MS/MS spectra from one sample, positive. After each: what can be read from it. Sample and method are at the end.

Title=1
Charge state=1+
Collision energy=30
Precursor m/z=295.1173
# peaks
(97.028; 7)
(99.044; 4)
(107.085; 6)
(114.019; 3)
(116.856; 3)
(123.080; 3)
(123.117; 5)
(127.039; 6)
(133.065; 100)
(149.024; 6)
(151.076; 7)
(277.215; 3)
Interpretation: Composition C15H19O6+; not identified further. Confidence 0.99. Eluted at 74 s.
Assigned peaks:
- 97.028: C5H5O2+
- 107.085: C8H11+
- 123.117: C9H15+
- 127.039: C6H7O3+
- 133.065: C9H9O+
- 149.024: C8H5O3+
- 151.076: C9H11O2+

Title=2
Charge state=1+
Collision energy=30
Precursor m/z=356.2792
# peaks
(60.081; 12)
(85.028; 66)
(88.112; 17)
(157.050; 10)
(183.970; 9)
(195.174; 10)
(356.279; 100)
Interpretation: Composition C20H38NO4+; not identified further. Class: Fatty Acyls. Confidence 1.00. Eluted at 76 s.
Assigned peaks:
- 60.081: C3H10N+
- 85.028: C4H5O2+
- 88.112: C5H14N+
- 157.050: C7H9O4+
- 195.174: C13H23O+
- 356.279: precursor

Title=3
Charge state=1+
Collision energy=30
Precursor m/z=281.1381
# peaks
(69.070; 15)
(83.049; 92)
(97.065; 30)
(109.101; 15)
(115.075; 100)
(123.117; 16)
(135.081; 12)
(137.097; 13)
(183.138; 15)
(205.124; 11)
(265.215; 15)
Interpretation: Ion formula probably C15H21O5+. Confidence 0.69. Eluted at 76 s.
Assigned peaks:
- 69.070: C5H9+
- 83.049: C5H7O+
- 97.065: C6H9O+
- 109.101: C8H13+
- 115.075: C6H11O2+
- 123.117: C9H15+
- 135.081: C9H11O+
- 137.097: C9H13O+
- 183.138: C11H19O2+ loss of C4H2O3

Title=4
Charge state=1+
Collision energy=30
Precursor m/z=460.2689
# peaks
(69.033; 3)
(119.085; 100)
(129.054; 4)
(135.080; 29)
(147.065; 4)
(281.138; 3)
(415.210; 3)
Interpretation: Formula only (level 4): ion C26H38NO6+; adduct uncertain. Eluted at 77 s.
Assigned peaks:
- 119.085: C9H11+
- 129.054: C6H9O3+
- 135.080: C9H11O+

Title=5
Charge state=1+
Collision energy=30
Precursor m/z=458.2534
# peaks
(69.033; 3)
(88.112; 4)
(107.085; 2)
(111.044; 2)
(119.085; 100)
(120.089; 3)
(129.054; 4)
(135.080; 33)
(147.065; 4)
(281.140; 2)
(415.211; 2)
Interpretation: Formula only (level 4): ion C26H36NO6+; adduct uncertain. Eluted at 77 s.
Assigned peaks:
- 119.085: C9H11+
- 135.080: C9H11O+
- 147.065: C6H11O4+

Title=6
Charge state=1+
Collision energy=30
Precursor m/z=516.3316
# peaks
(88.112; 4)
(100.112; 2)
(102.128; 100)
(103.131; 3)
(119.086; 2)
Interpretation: Precursor ion composition C30H46NO6+; no structure assigned. Eluted at 77 s.
Assigned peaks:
- 102.128: C6H16N+

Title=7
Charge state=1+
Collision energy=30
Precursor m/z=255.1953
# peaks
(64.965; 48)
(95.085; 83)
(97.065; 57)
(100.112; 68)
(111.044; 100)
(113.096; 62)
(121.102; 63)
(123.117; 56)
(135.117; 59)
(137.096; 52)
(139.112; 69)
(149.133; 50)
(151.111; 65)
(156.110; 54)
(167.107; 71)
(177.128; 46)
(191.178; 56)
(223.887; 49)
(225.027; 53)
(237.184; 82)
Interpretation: Composition C15H27O3+; not identified further. Confidence 0.97. Eluted at 78 s.
Assigned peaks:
- 95.085: C7H11+
- 97.065: C6H9O+
- 111.044: C6H7O2+
- 113.096: C7H13O+
- 121.102: C9H13+
- 123.117: C9H15+
- 135.117: C10H15+
- 137.096: C9H13O+
- 139.112: C9H15O+
- 149.133: C11H17+
- 151.111: C10H15O+
- 167.107: C10H15O2+ loss of C5H12O
- 237.184: C15H25O2+ loss of H2O
Structure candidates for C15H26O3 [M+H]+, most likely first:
- Chermesiterpenoid B, CC(=O)C(C)CCCC(C)C1CCC(C)C(=O)O1: 11%
- not listed: 89%

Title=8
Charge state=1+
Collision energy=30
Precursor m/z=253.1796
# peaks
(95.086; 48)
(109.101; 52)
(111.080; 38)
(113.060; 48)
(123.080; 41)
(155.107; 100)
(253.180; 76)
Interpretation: Composition C15H25O3+; not identified further. Confidence 0.96. Eluted at 78 s.
Assigned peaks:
- 95.086: C7H11+
- 109.101: C8H13+
- 111.080: C7H11O+
- 113.060: C6H9O2+
- 123.080: C8H11O+
- 155.107: C9H15O2+ loss of C6H10O
- 253.180: precursor

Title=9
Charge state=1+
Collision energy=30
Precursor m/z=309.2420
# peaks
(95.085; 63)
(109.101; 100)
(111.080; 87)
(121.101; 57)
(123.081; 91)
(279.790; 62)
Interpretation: Composition C19H33O3+; not identified further. Confidence 0.99. Eluted at 78 s.
Assigned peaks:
- 95.085: C7H11+
- 109.101: C8H13+
- 111.080: C7H11O+
- 121.101: C9H13+
- 123.081: C8H11O+

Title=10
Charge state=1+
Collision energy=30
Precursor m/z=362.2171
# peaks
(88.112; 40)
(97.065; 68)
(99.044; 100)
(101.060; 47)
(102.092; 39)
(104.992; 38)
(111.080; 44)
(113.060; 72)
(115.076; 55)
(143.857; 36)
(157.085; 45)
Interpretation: Composition C17H32NO7+; not identified further. Confidence 0.97. Eluted at 79 s.
Assigned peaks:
- 97.065: C6H9O+
- 99.044: C5H7O2+
- 101.060: C5H9O2+
- 111.080: C7H11O+
- 113.060: C6H9O2+
- 115.076: C6H11O2+
- 157.085: C8H13O3+

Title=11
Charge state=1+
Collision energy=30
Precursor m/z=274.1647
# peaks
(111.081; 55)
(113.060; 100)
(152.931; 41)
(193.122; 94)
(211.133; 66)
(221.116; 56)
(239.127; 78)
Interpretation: Ion C13H24NO5+, likely [M+NH4]+ of C13H20O5; structure open. Confidence 0.98. Eluted at 80 s.
Assigned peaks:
- 111.081: C7H11O+
- 113.060: C6H9O2+
- 193.122: C12H17O2+ loss of CH7NO3
- 211.133: C12H19O3+ loss of CH5NO2
- 221.116: C13H17O3+ loss of 2 H2O + NH3
- 239.127: C13H19O4+ loss of H2O + NH3

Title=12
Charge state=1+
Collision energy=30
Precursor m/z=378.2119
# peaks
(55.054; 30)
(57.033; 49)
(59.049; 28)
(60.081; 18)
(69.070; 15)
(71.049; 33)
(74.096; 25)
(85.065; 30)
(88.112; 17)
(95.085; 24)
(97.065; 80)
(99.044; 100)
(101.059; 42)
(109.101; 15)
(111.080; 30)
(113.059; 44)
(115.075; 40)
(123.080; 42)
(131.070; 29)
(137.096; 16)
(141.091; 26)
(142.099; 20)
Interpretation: Ion formula probably C17H32NO8+. Confidence 0.57. Eluted at 80 s.
Assigned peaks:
- 55.054: C4H7+
- 57.033: C3H5O+
- 59.049: C3H7O+
- 60.081: C3H10N+
- 69.070: C5H9+
- 71.049: C4H7O+
- 74.096: C4H12N+
- 85.065: C5H9O+
- 88.112: C5H14N+
- 95.085: C7H11+
- 97.065: C6H9O+
- 99.044: C5H7O2+
- 101.059: C5H9O2+
- 109.101: C8H13+
- 111.080: C7H11O+
- 113.059: C6H9O2+
- 115.075: C6H11O2+
- 123.080: C8H11O+
- 131.070: C6H11O3+
- 137.096: C9H13O+
- 141.091: C8H13O2+

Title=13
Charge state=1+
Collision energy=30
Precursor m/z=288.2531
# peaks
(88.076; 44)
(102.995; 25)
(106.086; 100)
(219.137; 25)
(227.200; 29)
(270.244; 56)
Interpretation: [M+H]+ of C16H33NO3: Lauryl diethanolamide, CCCCCCCCCCCC(=O)N(CCO)CCO, or an isomer much like it. Confidence 0.95. Eluted at 81 s.
Assigned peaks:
- 88.076: C4H10NO+
- 106.086: C4H12NO2+
- 227.200: C14H27O2+ loss of C2H7NO
Structure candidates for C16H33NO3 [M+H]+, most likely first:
- Lauryl diethanolamide, CCCCCCCCCCCC(=O)N(CCO)CCO: 15%
- not listed: 85%

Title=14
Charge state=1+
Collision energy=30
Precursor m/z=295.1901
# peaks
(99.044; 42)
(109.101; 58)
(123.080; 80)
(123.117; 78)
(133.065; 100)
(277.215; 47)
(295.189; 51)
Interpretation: Composition C17H27O4+; not identified further. Confidence 0.99. Eluted at 81 s.
Assigned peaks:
- 99.044: C5H7O2+
- 109.101: C8H13+
- 123.080: C8H11O+
- 123.117: C9H15+
- 133.065: C9H9O+
- 295.189: precursor

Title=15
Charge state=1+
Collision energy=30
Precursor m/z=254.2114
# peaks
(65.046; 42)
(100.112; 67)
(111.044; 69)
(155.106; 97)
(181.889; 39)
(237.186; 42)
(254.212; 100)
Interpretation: Composition C15H28NO2+; not identified further. Confidence 0.97. Eluted at 82 s.
Assigned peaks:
- 100.112: C6H14N+
- 111.044: C6H7O2+
- 155.106: C9H15O2+ loss of C6H13N
- 254.212: precursor

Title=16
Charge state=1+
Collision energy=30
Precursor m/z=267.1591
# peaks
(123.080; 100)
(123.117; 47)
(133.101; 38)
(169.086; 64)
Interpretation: Composition C15H23O4+; not identified further. Confidence 0.99. Eluted at 82 s.
Assigned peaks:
- 123.080: C8H11O+
- 123.117: C9H15+
- 133.101: C10H13+
- 169.086: C9H13O3+ loss of C6H10O

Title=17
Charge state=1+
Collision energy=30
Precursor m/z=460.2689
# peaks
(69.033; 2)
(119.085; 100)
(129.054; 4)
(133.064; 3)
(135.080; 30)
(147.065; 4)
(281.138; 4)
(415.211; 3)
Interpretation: The ion is best explained as C26H38NO6+. Eluted at 83 s.
Assigned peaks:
- 119.085: C9H11+
- 129.054: C6H9O3+
- 135.080: C9H11O+

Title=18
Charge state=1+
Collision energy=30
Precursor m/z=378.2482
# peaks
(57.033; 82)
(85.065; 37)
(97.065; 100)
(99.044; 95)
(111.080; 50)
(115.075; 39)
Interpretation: Composition C18H36NO7+; not identified further. Confidence 0.90. Eluted at 84 s.
Assigned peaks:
- 57.033: C3H5O+
- 85.065: C5H9O+
- 97.065: C6H9O+
- 99.044: C5H7O2+
- 111.080: C7H11O+
- 115.075: C6H11O2+

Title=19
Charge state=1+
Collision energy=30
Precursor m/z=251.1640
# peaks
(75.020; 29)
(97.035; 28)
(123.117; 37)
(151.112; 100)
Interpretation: Composition C15H23O3+; not identified further. Confidence 0.98. Eluted at 84 s.
Assigned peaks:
- 123.117: C9H15+
- 151.112: C10H15O+

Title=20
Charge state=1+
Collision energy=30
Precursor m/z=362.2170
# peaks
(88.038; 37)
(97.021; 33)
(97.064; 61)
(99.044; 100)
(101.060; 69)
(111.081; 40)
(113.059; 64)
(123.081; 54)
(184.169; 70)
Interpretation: Composition C17H32NO7+; not identified further. Confidence 0.97. Eluted at 85 s.
Assigned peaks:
- 97.064: C6H9O+
- 99.044: C5H7O2+
- 101.060: C5H9O2+
- 111.081: C7H11O+
- 113.059: C6H9O2+
- 123.081: C8H11O+
- 184.169: C11H22NO+

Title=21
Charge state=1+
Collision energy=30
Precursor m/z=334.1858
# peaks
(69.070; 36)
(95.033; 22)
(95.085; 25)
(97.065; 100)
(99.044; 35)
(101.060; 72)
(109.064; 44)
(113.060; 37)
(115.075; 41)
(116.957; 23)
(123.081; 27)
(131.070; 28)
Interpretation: Composition C15H28NO7+; not identified further. Confidence 0.97. Eluted at 85 s.
Assigned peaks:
- 69.070: C5H9+
- 95.033: C2H7O4+
- 95.085: C7H11+
- 97.065: C6H9O+
- 99.044: C5H7O2+
- 101.060: C5H9O2+
- 109.064: C7H9O+
- 113.060: C6H9O2+
- 115.075: C6H11O2+
- 131.070: C6H11O3+

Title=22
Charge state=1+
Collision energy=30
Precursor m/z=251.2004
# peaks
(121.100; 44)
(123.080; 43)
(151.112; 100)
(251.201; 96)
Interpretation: Composition C16H27O2+; not identified further. Confidence 0.97. Eluted at 86 s.
Assigned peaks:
- 121.100: C9H13+
- 123.080: C8H11O+
- 151.112: C10H15O+
- 251.201: precursor

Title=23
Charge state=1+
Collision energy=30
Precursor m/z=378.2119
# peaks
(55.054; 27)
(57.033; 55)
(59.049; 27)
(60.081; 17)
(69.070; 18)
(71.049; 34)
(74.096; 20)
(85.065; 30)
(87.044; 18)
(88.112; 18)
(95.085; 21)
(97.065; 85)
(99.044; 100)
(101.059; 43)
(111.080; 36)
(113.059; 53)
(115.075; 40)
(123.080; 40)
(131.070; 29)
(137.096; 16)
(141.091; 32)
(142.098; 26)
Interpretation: Ion formula probably C17H32NO8+. Confidence 0.54. Eluted at 86 s.
Assigned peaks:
- 55.054: C4H7+
- 57.033: C3H5O+
- 59.049: C3H7O+
- 60.081: C3H10N+
- 69.070: C5H9+
- 71.049: C4H7O+
- 74.096: C4H12N+
- 85.065: C5H9O+
- 87.044: C4H7O2+
- 88.112: C5H14N+
- 95.085: C7H11+
- 97.065: C6H9O+
- 99.044: C5H7O2+
- 101.059: C5H9O2+
- 111.080: C7H11O+
- 113.059: C6H9O2+
- 115.075: C6H11O2+
- 123.080: C8H11O+
- 131.070: C6H11O3+
- 137.096: C9H13O+
- 141.091: C8H13O2+

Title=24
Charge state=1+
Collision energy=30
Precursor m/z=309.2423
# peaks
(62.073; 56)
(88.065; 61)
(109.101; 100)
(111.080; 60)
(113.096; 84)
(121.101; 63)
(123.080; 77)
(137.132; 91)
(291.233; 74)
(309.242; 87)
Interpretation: Composition C19H33O3+; not identified further. May be an in-source fragment. Confidence 0.99. Eluted at 86 s.
Assigned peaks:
- 109.101: C8H13+
- 111.080: C7H11O+
- 113.096: C7H13O+
- 121.101: C9H13+
- 123.080: C8H11O+
- 137.132: C10H17+
- 309.242: precursor

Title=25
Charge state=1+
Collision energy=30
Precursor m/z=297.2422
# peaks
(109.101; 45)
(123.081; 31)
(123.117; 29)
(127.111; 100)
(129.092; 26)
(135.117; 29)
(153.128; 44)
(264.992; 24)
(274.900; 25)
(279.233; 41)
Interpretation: Composition C18H33O3+; not identified further. Confidence 1.00. Eluted at 87 s.
Assigned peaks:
- 109.101: C8H13+
- 123.117: C9H15+
- 127.111: C8H15O+
- 135.117: C10H15+
- 153.128: C10H17O+

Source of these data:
Species: Caenorhabditis elegans
Mass spectrometer: Thermo Orbitrap ID-X Tribrid
Sample metadata: method: positive mode lipidomics, C18; material: whole worms (day 1 adults); medium: NGM plates with OP50, 51 mM NaCl; genotype: wild type; time: day 1 adult; chromatography: Reversed phase; Thermo Accucore Vanquish C18+ UHPLC (100 x 2.1mm, 1.5um)
Dataset: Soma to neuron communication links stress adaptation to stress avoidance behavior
